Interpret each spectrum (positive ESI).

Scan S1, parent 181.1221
67.055 : 5 C5H7+; 79.055 : 4 C6H7+; 81.070 : 5 C6H9+; 93.070 : 17 C7H9+ loss of C4H8O2; 107.086 : 8 C8H11+ loss of C3H6O2
119.086 : 9 C9H11+ loss of C2H6O2; 121.101 : 100 C9H13+ loss of C2H4O2; 122.105 : 5; 135.117 : 9 C10H15+ loss of CH2O2; 140.068 : 5
145.101 : 5 C11H13+ loss of 2 H2O; 163.112 : 22 C11H15O+ loss of H2O; 181.122 : 7 precursor
Result: Ion formula C11H17O2+; adduct and structure open. It comes off at 5.7 min.

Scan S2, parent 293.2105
53.040 : 3 C4H5+; 55.055 : 4 C4H7+; 56.966 : 4; 57.071 : 6 C4H9+; 67.055 : 6 C5H7+
69.071 : 3 C5H9+; 79.055 : 5 C6H7+; 81.070 : 12 C6H9+; 91.055 : 4 C7H7+; 93.071 : 5 C7H9+
95.086 : 8 C7H11+; 107.085 : 6 C8H11+; 107.920 : 4; 109.102 : 4 C8H13+; 117.069 : 4 C9H9+
121.102 : 4 C9H13+; 123.117 : 4 C9H15+; 131.086 : 4 C10H11+; 133.102 : 5 C10H13+; 145.101 : 5 C11H13+
151.112 : 27 C10H15O+; 163.111 : 7 C11H15O+; 164.171 : 4; 168.101 : 11; 173.133 : 6 C13H17+
219.174 : 8 C15H23O+ loss of C3H6O2; 219.843 : 4; 275.200 : 6 C18H27O2+ loss of H2O; 293.210 : 100 precursor
Result: Ion formula C18H29O3+; adduct and structure open. It comes off at 6.1 min.

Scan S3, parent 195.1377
55.055 : 5 C4H7+; 79.055 : 6 C6H7+; 81.070 : 56 C6H9+; 93.070 : 29 C7H9+; 95.086 : 17 C7H11+
101.060 : 5 C5H9O2+ loss of C7H10; 107.086 : 18 C8H11+ loss of C4H8O2; 121.065 : 4; 121.101 : 7 C9H13+ loss of C3H6O2; 133.101 : 10 C10H13+ loss of C2H6O2
135.044 : 6; 135.081 : 4 C9H11O+ loss of C3H8O; 135.117 : 100 C10H15+ loss of C2H4O2; 136.120 : 5; 149.132 : 14 C11H17+ loss of CH2O2
159.117 : 13 C12H15+ loss of 2 H2O; 177.127 : 31 C12H17O+ loss of H2O; 195.138 : 17 precursor
Result: Ion formula C12H19O2+; adduct and structure open. It comes off at 5.7 min.

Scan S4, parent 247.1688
55.055 : 8 C4H7+; 69.071 : 4 C5H9+; 79.055 : 4 C6H7+; 81.070 : 16 C6H9+; 83.050 : 4 C5H7O+
85.065 : 6 C5H9O+; 91.055 : 6 C7H7+; 93.070 : 12 C7H9+; 95.086 : 14 C7H11+; 99.044 : 4 C5H7O2+
101.060 : 12 C5H9O2+; 105.070 : 20 C8H9+; 107.086 : 11 C8H11+; 109.101 : 4 C8H13+; 119.086 : 33 C9H11+
121.101 : 6 C9H13+; 124.087 : 11; 131.086 : 10 C10H11+; 133.101 : 31 C10H13+; 145.101 : 17 C11H13+
147.117 : 16 C11H15+; 159.117 : 10 C12H15+ loss of C4H8O2; 169.101 : 10 C13H13+ loss of C3H10O2; 173.096 : 6 C12H13O+ loss of C4H10O; 173.132 : 5 C13H17+ loss of C3H6O2
183.117 : 5 C14H15+ loss of C2H8O2; 185.132 : 15 C14H17+ loss of C2H6O2; 187.112 : 11 C13H15O+ loss of C3H8O; 187.148 : 50 C14H19+ loss of C2H4O2; 191.107 : 4 C12H15O2+ loss of C4H8
196.125 : 4; 201.127 : 4 C14H17O+ loss of C2H6O; 201.164 : 7 C15H21+ loss of CH2O2; 211.148 : 24 C16H19+ loss of 2 H2O; 229.159 : 23 C16H21O+ loss of H2O
247.169 : 100 precursor
Result: Ion formula C16H23O2+; adduct and structure open. May be an in-source fragment. It comes off at 5.7 min.

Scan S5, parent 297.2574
81.070 : 7 C6H9+; 93.070 : 4 C7H9+; 95.086 : 13 C7H11+; 105.070 : 3 C8H9+; 107.086 : 5 C8H11+
109.101 : 7 C8H13+; 119.086 : 5 C9H11+; 121.101 : 5 C9H13+; 123.117 : 2 C9H15+; 131.086 : 3 C10H11+
133.101 : 4 C10H13+; 135.117 : 9 C10H15+; 145.101 : 10 C11H13+; 149.132 : 7 C11H17+; 159.116 : 5 C12H15+
161.133 : 5 C12H17+; 163.148 : 3 C12H19+; 169.101 : 2 C13H13+; 171.116 : 3 C13H15+; 173.132 : 4 C13H17+
175.148 : 3 C13H19+; 187.148 : 7 C14H19+; 189.164 : 3 C14H21+; 195.117 : 4; 199.148 : 3 C15H19+ loss of C7H14
201.164 : 7 C15H21+ loss of C7H12; 209.133 : 2; 213.163 : 5 C16H21+ loss of C6H12; 215.179 : 3 C16H23+ loss of C6H10; 227.180 : 6 C17H23+ loss of C5H10
241.195 : 11 C18H25+ loss of C4H8; 250.090 : 3; 251.179 : 7; 255.212 : 4 C19H27+ loss of C3H6; 282.161 : 2
297.257 : 100 precursor
Result: Ion formula C22H33+; adduct and structure open. It comes off at 5.7 min.

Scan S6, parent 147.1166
55.055 : 4 C4H7+ loss of C7H8; 67.055 : 5 C5H7+ loss of C6H8; 69.070 : 2; 79.055 : 3 C6H7+ loss of C5H8; 81.070 : 4 C6H9+ loss of C5H6
91.055 : 21 C7H7+ loss of C4H8; 93.071 : 3 C7H9+ loss of C4H6; 105.070 : 61 C8H9+ loss of C3H6; 106.073 : 4; 119.086 : 46 C9H11+ loss of C2H4
120.089 : 2; 123.964 : 5; 124.015 : 8; 130.029 : 3; 145.101 : 3
147.117 : 100 precursor
Result: Ion formula C11H15+; adduct and structure open. It comes off at 5.8 min.

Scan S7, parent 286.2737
55.055 : 5 C4H7+; 56.050 : 8 C3H6N+; 57.071 : 12 C4H9+; 58.050 : 4; 60.045 : 8 C2H6NO+
67.055 : 7 C5H7+; 69.070 : 9 C5H9+; 71.086 : 9 C5H11+; 81.070 : 14 C6H9+; 83.086 : 7 C6H11+
85.102 : 6 C6H13+; 86.060 : 7 C4H8NO+; 93.070 : 5 C7H9+; 95.086 : 12 C7H11+; 109.101 : 11 C8H13+
119.085 : 6 C9H11+; 121.101 : 4 C9H13+; 147.116 : 6; 240.268 : 16 C16H34N+ loss of CH2O2; 241.194 : 15
256.263 : 47 C16H34NO+ loss of CH2O; 268.262 : 27; 269.264 : 6; 286.274 : 100 precursor
Result: Ion formula C17H36NO2+; adduct and structure open. It comes off at 5.9 min.

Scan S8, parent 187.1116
76.941 : 1; 88.022 : 1; 115.054 : 2 C9H7+ loss of C4H8O; 117.070 : 28 C9H9+ loss of C4H6O; 118.073 : 1
131.086 : 3 C10H11+ loss of C3H4O; 145.065 : 16 C10H9O+ loss of C3H6; 145.101 : 3 C11H13+ loss of C2H2O; 153.057 : 2; 159.117 : 13 C12H15+ loss of CO
162.062 : 9; 171.067 : 1; 172.088 : 4 C12H12O+•; 187.112 : 100 precursor
Result: Ion formula C13H15O+; adduct and structure open. It comes off at 6.0 min.

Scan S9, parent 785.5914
81.070 : 6 C6H9+; 95.086 : 4 C7H11+; 107.086 : 4; 109.102 : 4; 121.101 : 5 C9H13+
133.101 : 4; 135.117 : 7 C10H15+; 147.117 : 5 C11H15+; 149.132 : 6 C11H17+; 161.132 : 6 C12H17+
163.148 : 4 C12H19+; 175.148 : 5 C13H19+; 189.163 : 4; 195.138 : 6 C12H19O2+; 201.164 : 3
215.179 : 10 C16H23+; 221.153 : 6 C14H21O2+; 229.195 : 4 C17H25+; 243.211 : 4 C18H27+; 247.169 : 5 C16H23O2+
261.185 : 4 C17H25O2+; 275.200 : 3; 321.257 : 6 C24H33+; 339.268 : 12 C24H35O+; 357.278 : 100 C24H37O2+
358.282 : 13
Result: Ion formula C48H81O8+; adduct and structure open. Class: Steroids and steroid derivatives. It comes off at 5.8 min.
Chance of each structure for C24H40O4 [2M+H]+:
- Deoxycholic acid, CC(CCC(=O)O)C1CCC2C3CCC4CC(O)CCC4(C)C3CC(O)C12C, p=0.30
- ChenoDeoxyCholic acid, CC(CCC(=O)O)C1CCC2C3C(O)CC4CC(O)CCC4(C)C3CCC12C, p=0.13
- Hyodeoxycholic acid, CC(CCC(=O)O)C1CCC2C3CC(O)C4CC(O)CCC4(C)C3CCC12C, p=0.05
- CC(CCC(=O)O)C1CCC2C3CCC4CC(O)CCC4(C)C3C(O)CC12C, p=0.04
- 1beta,3alpha-Dihydroxy-5beta-cholan-24-oic Acid, CC(CCC(=O)O)C1CCC2C3CCC4CC(O)CC(O)C4(C)C3CCC12C, p=0.03
- other, p=0.45

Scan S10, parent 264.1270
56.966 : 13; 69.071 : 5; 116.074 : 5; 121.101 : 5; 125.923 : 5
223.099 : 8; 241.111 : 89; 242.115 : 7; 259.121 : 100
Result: Unknown. It comes off at 6.1 min.

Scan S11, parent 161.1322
55.055 : 2 C4H7+; 67.055 : 5 C5H7+ loss of C7H10; 69.071 : 4 C5H9+ loss of C7H8; 79.055 : 4 C6H7+ loss of C6H10; 81.070 : 14 C6H9+ loss of C6H8
91.055 : 14 C7H7+ loss of C5H10; 93.070 : 9 C7H9+ loss of C5H8; 95.086 : 5 C7H11+ loss of C5H6; 105.070 : 39 C8H9+ loss of C4H8; 106.073 : 2
107.086 : 2 C8H11+ loss of C4H6; 117.070 : 2 C9H9+ loss of C3H8; 119.086 : 45 C9H11+ loss of C3H6; 120.089 : 3; 133.101 : 33 C10H13+ loss of C2H4
134.104 : 2; 161.132 : 100 precursor
Result: Ion formula C12H17+; adduct and structure open. It comes off at 5.8 min.

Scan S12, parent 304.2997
58.066 : 19 C3H8N+; 91.055 : 55 C7H7+; 92.058 : 2; 212.237 : 28 C14H30N+ loss of C7H8; 213.240 : 2
304.300 : 100 precursor
Result: [M]+ of C21H38N: Benzododecinium, CCCCCCCCCCCC[N+](C)(C)Cc1ccccc1, or an isomer much like it. Class: Benzene and substituted derivatives. It comes off at 6.2 min.
Chance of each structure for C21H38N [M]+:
- Benzododecinium, CCCCCCCCCCCC[N+](C)(C)Cc1ccccc1, p=0.97
- other, p=0.03

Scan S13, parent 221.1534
55.055 : 4 C4H7+; 56.966 : 4; 69.071 : 5 C5H9+; 79.055 : 5 C6H7+; 81.070 : 16 C6H9+
83.086 : 3; 85.065 : 5 C5H9O+; 91.055 : 4 C7H7+; 93.070 : 17 C7H9+; 95.086 : 9 C7H11+
97.065 : 5 C6H9O+; 105.070 : 15 C8H9+; 107.086 : 38 C8H11+; 109.065 : 5 C7H9O+; 119.086 : 23 C9H11+
121.101 : 8 C9H13+; 123.081 : 4; 127.075 : 5 C7H11O2+ loss of C7H10; 133.101 : 10 C10H13+ loss of C4H8O2; 143.085 : 5 C11H11+ loss of C3H10O2
145.101 : 3; 147.080 : 6 C10H11O+ loss of C4H10O; 147.116 : 6 C11H15+ loss of C3H6O2; 159.117 : 18 C12H15+ loss of C2H6O2; 161.096 : 6 C11H13O+ loss of C3H8O
161.132 : 100 C12H17+ loss of C2H4O2; 162.136 : 6; 165.091 : 10 C10H13O2+ loss of C4H8; 175.028 : 3; 175.112 : 6 C12H15O+ loss of C2H6O
175.148 : 22 C13H19+ loss of CH2O2; 185.132 : 23 C14H17+ loss of 2 H2O; 203.143 : 35 C14H19O+ loss of H2O; 204.146 : 3; 217.075 : 4
221.153 : 79 precursor
Result: Ion formula C14H21O2+; adduct and structure open. It comes off at 5.7 min.

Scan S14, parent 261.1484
55.055 : 7 C4H7+; 71.050 : 5 C4H7O+; 81.070 : 7 C6H9+; 91.055 : 5 C7H7+; 99.044 : 31 C5H7O2+
101.060 : 18 C5H9O2+; 105.071 : 6 C8H9+; 109.065 : 5 C7H9O+; 119.086 : 29 C9H11+; 127.076 : 7 C7H11O2+
129.055 : 6 C6H9O3+; 133.101 : 21 C10H13+; 135.080 : 29 C9H11O+; 145.101 : 6 C11H13+; 147.080 : 98 C10H11O+
148.086 : 6; 149.096 : 6 C10H13O+; 155.086 : 5 C12H11+; 159.080 : 16 C11H11O+; 159.117 : 6 C12H15+
161.096 : 15 C11H13O+; 163.075 : 12 C10H11O2+ loss of C6H10O; 171.117 : 5 C13H15+ loss of C3H6O3; 173.096 : 13 C12H13O+ loss of C4H8O2; 173.132 : 11 C13H17+ loss of C3H4O3
183.117 : 16 C14H15+ loss of C2H6O3; 186.105 : 5; 187.111 : 11 C13H15O+ loss of C3H6O2; 197.132 : 12 C15H17+ loss of CH2O2 + H2O; 199.112 : 28 C14H15O+ loss of C2H6O2
201.127 : 29 C14H17O+ loss of C2H4O2; 215.143 : 55 C15H19O+ loss of CH2O2; 225.127 : 20 C16H17O+ loss of 2 H2O; 243.138 : 99 C16H19O2+ loss of H2O; 244.142 : 9
261.149 : 100 precursor
Result: C16H21O3+; most likely C16H20O3 as [M+H]+. No structure assigned. It comes off at 5.9 min.
Chance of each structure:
- CC(O)C=CC1C=CC(=O)C1=CCCCCCC(=O)O as [M+H-H2O]+, p=0.06
- CC=CCC1C=CC(=O)C1=CCC1CCCC(=O)O1 as [M+H]+, p=0.05
- other, p=0.89

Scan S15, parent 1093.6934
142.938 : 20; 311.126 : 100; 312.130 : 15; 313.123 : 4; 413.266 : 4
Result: Not annotated. It comes off at 5.8 min.

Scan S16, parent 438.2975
69.071 : 4; 81.070 : 3 C6H9+; 84.081 : 11 C5H10N+; 95.086 : 4 C7H11+; 155.011 : 6 C3H8O5P+
266.284 : 100 C18H36N+; 267.287 : 6; 284.294 : 39 C18H38NO+; 285.297 : 4; 364.260 : 6
420.287 : 21 C21H43NO5P+ loss of H2O; 438.296 : 17 precursor
Result: C21H44NO6P, [M+H]+: LPE O-16:1 or an isomer (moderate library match). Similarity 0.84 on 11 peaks. It comes off at 6.4 min.

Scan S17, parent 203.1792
55.055 : 1; 67.055 : 4 C5H7+; 69.071 : 3 C5H9+; 79.055 : 2 C6H7+; 81.070 : 13 C6H9+
83.086 : 1 C6H11+; 91.055 : 3 C7H7+; 93.070 : 11 C7H9+; 95.086 : 25 C7H11+; 105.070 : 8 C8H9+ loss of C7H14
107.086 : 23 C8H11+ loss of C7H12; 108.089 : 1; 109.101 : 18 C8H13+ loss of C7H10; 119.086 : 6 C9H11+ loss of C6H12; 120.089 : 1
121.101 : 17 C9H13+ loss of C6H10; 123.117 : 4 C9H15+ loss of C6H8; 133.101 : 11 C10H13+ loss of C5H10; 135.117 : 3 C10H15+ loss of C5H8; 143.086 : 1
145.101 : 2 C11H13+ loss of C4H10; 146.105 : 2; 147.117 : 28 C11H15+ loss of C4H8; 148.120 : 1; 157.101 : 2
159.117 : 4 C12H15+ loss of C3H8; 160.121 : 1; 161.133 : 8 C12H17+ loss of C3H6; 175.148 : 6 C13H19+ loss of C2H4; 185.132 : 3
203.179 : 100 precursor
Result: Ion formula C15H23+; adduct and structure open. It comes off at 5.7 min.

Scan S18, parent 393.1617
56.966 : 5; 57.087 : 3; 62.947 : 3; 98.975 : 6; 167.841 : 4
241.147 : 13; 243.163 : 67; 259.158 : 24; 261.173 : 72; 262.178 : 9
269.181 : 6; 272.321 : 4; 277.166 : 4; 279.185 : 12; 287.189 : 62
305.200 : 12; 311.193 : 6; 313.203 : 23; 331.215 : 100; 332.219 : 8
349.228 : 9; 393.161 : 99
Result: Not annotated. It comes off at 6.3 min.

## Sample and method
Organism or sample type: Rattus norvegicus
Mass spectrometer: Q Exactive
Preparation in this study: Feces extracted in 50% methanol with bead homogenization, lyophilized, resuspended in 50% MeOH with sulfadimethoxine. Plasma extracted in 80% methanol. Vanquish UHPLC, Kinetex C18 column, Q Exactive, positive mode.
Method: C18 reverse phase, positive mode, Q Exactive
Extract: methanol-water methanol-water (1:1)
Time: time point 2
Treatment: control diet
Material: feces
Latitude and longitude as deposited: 42.06 N, 87.67 W
Strain: Sprague Dawley
Title: ONR Primary - Stool and Plasma
MassIVE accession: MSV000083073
